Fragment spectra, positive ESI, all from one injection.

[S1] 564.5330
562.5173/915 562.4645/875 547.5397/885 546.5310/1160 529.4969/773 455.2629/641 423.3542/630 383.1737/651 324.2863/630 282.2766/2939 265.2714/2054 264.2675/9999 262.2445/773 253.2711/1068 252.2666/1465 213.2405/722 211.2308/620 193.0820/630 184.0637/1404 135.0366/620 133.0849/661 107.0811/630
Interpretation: [M+H]+ of Cer 18:1;O2/18:1, C36H69NO3 (rule-based lipid annotation). tR 573 s.
Annotated peaks: 529.4969 C36H65O2+ loss of H2O + NH3; 282.2766 C18H36NO+; 264.2675 C18H34N+; 252.2666 C17H34N+

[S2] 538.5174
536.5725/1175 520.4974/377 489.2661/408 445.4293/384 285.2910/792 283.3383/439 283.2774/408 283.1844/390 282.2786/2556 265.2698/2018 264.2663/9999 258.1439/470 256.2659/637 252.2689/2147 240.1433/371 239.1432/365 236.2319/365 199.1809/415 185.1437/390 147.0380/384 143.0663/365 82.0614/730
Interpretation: ceramide; Cer 18:1;O2/16:0; C34H67NO3; [M+H]+. tR 578 s.
Annotated peaks: 282.2786 C18H36NO+; 264.2663 C18H34N+; 252.2689 C17H34N+

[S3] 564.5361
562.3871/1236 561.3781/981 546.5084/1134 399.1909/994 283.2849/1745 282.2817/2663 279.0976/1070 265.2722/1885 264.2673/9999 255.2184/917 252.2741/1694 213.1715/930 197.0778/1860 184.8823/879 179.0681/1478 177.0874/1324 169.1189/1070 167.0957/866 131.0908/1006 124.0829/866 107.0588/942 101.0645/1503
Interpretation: Cer 18:1;O2/18:1, C36H69NO3, [M+H]+; ceramide by its class-specific fragments. tR 594 s.
Annotated peaks: 264.2673 C18H34N+

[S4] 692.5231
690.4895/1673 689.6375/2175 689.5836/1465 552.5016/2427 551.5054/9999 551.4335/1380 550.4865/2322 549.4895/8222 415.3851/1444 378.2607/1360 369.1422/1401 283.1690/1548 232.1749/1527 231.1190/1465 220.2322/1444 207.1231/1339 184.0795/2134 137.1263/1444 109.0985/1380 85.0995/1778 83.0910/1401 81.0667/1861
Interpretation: Fragments are those of a phosphatidylethanolamine. Mass fits PE 32:0, C37H74NO8P, as [M+H]+. Only the total of carbons and double bonds is known. tR 595 s.
Annotated peaks: 551.5054 C35H67O4+ loss of C2H8NO4P; 549.4895 C35H65O4+ loss of C2H10NO4P; 283.1690 C19H23O2+; 207.1231 C9H19O5+

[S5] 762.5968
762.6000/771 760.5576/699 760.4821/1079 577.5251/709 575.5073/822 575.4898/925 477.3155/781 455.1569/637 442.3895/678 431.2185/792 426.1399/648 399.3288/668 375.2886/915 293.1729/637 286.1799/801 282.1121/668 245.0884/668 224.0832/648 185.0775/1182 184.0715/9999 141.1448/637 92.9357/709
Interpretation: PC 34:0, C42H84NO8P, [M+H]+; phosphatidylcholine by its class-specific fragments. Only the total of carbons and double bonds is known. tR 619 s.
Annotated peaks: 762.6000 C42H85NO8P+ (precursor); 442.3895 C26H52NO4+; 375.2886 C24H39O3+; 293.1729 C17H25O4+; 286.1799 C18H24NO2+; 184.0715 C9H12O4+•

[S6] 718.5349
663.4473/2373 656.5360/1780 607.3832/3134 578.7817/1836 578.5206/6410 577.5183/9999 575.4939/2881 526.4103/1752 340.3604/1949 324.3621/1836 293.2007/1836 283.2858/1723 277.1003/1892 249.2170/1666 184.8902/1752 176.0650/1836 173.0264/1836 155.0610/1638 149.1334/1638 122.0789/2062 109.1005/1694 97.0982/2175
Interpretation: Level 3: PE 34:1 | C39H76NO8P | [M+H]+. Only the total of carbons and double bonds is known. tR 716 s.
Annotated peaks: 656.5360 C38H75NO5P+ loss of CH2O3; 577.5183 C37H69O4+ loss of C2H8NO4P; 324.3621 C22H46N+; 149.1334 C11H17+; 109.1005 C8H13+

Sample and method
Organism: Pseudomonas aeruginosa
Acquired on: maXis
Run details: strain: PA14; treatment: no bicarbonate (control)
Project: Bicarbonate and Pseudomonas 3D
MassIVE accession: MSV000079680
